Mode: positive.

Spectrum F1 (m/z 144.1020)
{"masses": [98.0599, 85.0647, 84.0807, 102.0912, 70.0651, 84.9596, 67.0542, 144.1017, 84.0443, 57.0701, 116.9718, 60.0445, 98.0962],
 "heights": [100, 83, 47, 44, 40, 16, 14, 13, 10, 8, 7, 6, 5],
 "ann": ["C5H8NO+", "C5H9O+", "C5H10N+", "C5H12NO+", "C4H8N+", "", "C5H7+", "C7H14NO2+ precursor", "C4H6NO+", "C4H9+", "", "C2H6NO+", "C6H12N+"]}
Assignment: Composition C7H14NO2+; not identified further. Observed at 80 s.

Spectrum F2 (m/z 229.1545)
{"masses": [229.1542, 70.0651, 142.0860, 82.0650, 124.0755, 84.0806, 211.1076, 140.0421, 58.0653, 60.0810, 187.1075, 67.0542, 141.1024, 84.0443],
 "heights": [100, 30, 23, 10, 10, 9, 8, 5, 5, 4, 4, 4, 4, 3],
 "ann": ["C11H21N2O3+ precursor", "C4H8N+", "C7H12NO2+", "C5H8N+", "C7H10NO+", "C5H10N+", "", "", "C3H8N+", "C3H10N+", "C8H15N2O3+", "C5H7+", "C7H13N2O+", "C4H6NO+"]}
Assignment: Composition C11H21N2O3+; not identified further. Observed at 83 s.

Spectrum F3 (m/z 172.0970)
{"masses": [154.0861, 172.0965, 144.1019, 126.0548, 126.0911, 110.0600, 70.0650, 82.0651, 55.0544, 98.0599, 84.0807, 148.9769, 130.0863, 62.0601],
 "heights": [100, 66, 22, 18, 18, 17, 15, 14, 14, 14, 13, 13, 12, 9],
 "ann": ["C8H12NO2+", "C8H14NO3+ precursor", "C7H14NO2+", "C6H8NO2+", "C7H12NO+", "C6H8NO+", "C4H8N+", "C5H8N+", "C4H7+", "C5H8NO+", "C5H10N+", "", "C6H12NO2+", "C2H8NO+"]}
Assignment: Composition C8H14NO3+; not identified further. Observed at 79 s.

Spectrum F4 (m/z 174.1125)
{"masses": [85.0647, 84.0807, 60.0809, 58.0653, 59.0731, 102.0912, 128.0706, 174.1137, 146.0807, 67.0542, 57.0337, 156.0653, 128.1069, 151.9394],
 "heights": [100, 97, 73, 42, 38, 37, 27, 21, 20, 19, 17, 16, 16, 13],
 "ann": ["C5H9O+", "C5H10N+", "C3H10N+", "C3H8N+", "", "C5H12NO+", "C6H10NO2+", "C8H16NO3+ precursor", "C6H12NO3+", "C5H7+", "C3H5O+", "", "C7H14NO+", ""]}
Assignment: Composition C8H16NO3+; not identified further. Observed at 85 s.

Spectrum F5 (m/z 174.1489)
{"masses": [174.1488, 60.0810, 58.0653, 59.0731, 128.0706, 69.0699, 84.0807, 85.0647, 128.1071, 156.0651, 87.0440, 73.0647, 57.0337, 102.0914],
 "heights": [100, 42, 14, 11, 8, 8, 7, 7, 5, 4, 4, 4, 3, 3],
 "ann": ["C9H20NO2+ precursor", "C3H10N+", "C3H8N+", "", "", "C5H9+", "C5H10N+", "C5H9O+", "C7H14NO+", "", "C4H7O2+", "C4H9O+", "C3H5O+", "C5H12NO+"]}
Assignment: Composition C9H20NO2+; not identified further. Observed at 74 s.
Possible structures for C9H19NO2 [M+H]+ (probability): 3-methyl-2-(trimethylammonio)pentanoate, CCC(C)C(C(=O)[O-])[N+](C)(C)C 0.17; [(1S)-1-carboxy-3-methylbutyl]-trimethylazanium, CC(C)CC(C(=O)[O-])[N+](C)(C)C 0.11; not listed 0.72

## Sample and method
Organism: Mus musculus
Mass spectrometer: Q Exactive
Strain: C57BL/6J
Material: feces
Method: Q Exactive
Data set: Hyperglycemic Gut Antibiotic Resilience
Tags: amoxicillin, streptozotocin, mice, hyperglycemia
